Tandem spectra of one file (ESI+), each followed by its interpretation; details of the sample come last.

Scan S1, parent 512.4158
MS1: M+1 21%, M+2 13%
88.112   370
89.059   856 "C4H9O2+"
133.086   999 "C6H13O3+"
171.085   147
177.112   165 "C8H17O4+"
256.261   224
327.201   341 "C14H31O8+"
Identity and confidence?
Ion formula C26H58NO8+; adduct and structure open. Class: Organooxygen compounds. (p = 0.99). Retention time: 1156 s. CE 30.

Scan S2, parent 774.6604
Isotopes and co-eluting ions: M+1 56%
83.085   158
93.070   330 "C7H9+"
95.085   506 "C7H11+"
97.101   152 "C7H13+"
107.085   229 "C8H11+"
109.101   247 "C8H13+"
121.101   481 "C9H13+"
123.116   665 "C9H15+"
133.101   167 "C10H13+"
135.117   385 "C10H15+"
149.133   231 "C11H17+"
159.118   123
163.148   376 "C12H19+"
173.132   156 "C13H17+"
184.074   390
215.164   304 "C12H23O3+"
243.211   307 "C18H27+"
265.252   135 "C18H33O+"
339.290   287 "C21H39O3+"
451.385   122
475.379   713 "C30H51O4+"
479.408   999 "C30H55O4+"
480.415   135
491.412   128
531.441   247 "C34H59O4+"
536.515   118
545.462   122
599.508   562
What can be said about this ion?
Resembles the [M+NH4]+ spectrum of TG 48:4 (m/z 816.7076); the precursor differs by -C3H6. Formula C48H84O6, [M+NH4]+. The link is tentative. Retention time: 1157 s. CE 30.

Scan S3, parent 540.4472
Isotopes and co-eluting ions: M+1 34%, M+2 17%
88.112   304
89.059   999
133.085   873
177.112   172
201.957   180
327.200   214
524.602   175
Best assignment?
Ion formula C28H62NO8+; adduct and structure open. Class: Organooxygen compounds. (p = 0.98). Retention time: 1156 s. CE 30.

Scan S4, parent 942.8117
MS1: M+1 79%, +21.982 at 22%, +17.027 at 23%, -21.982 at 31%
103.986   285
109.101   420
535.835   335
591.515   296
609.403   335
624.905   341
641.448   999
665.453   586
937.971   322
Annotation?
No annotation. Retention time: 1156 s. CE 30.

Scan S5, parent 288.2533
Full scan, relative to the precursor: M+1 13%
88.075   463 "C4H10NO+"
106.086   999 "C4H12NO2+"
227.201   209
288.252   158 "C16H34NO3+ (precursor)"
What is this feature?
Lauryl diethanolamide, CCCCCCCCCCCC(=O)N(CCO)CCO or a close isomer (C16H33NO3, [M+H]+). Class: Fatty Acyls. (p = 0.99). Retention time: 1157 s. CE 30.
Possible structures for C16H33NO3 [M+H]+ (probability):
- Lauryl diethanolamide, CCCCCCCCCCCC(=O)N(CCO)CCO 16%
- other 84%

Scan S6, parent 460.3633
88.112   845
102.128   477
119.086   999 "C9H11+"
159.066   899 "C7H11O4+"
383.317   714
What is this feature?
Ion formula C25H50NO6+; adduct and structure open. (p = 0.96). Retention time: 1156 s. CE 30.

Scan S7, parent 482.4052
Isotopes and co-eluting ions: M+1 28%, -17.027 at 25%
88.112   270
89.060   740
101.979   154
113.059   139 "C6H9O2+"
133.086   999
177.113   343
184.916   158
261.911   132
283.175   441 "C12H27O7+"
373.857   133
462.402   133
Which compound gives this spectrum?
Ion formula C25H56NO7+; adduct and structure open. (p = 0.98). Retention time: 1156 s. CE 30.

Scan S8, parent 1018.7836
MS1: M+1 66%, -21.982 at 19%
230.168   117
263.764   117
296.293   147
310.311   761
327.289   640 "C20H39O3+"
341.304   243 "C21H41O3+"
611.501   999
625.518   142 "C41H69O4+"
740.213   130
861.675   125
902.483   125
What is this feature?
Ion formula C60H109NO9P+; adduct and structure open. Class: Glycerophospholipids. (p = 0.97). Retention time: 1154 s. CE 30.

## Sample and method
Source: Caenorhabditis elegans
Mass spectrometer: Thermo Orbitrap ID-X Tribrid
Run details: genotype: wild type; material: whole worms (day 1 adults); time: day 1 adult; medium: NGM plates with OP50, 51 mM NaCl; method: positive mode lipidomics, C18; sample source: C.Elegans tissue
Study: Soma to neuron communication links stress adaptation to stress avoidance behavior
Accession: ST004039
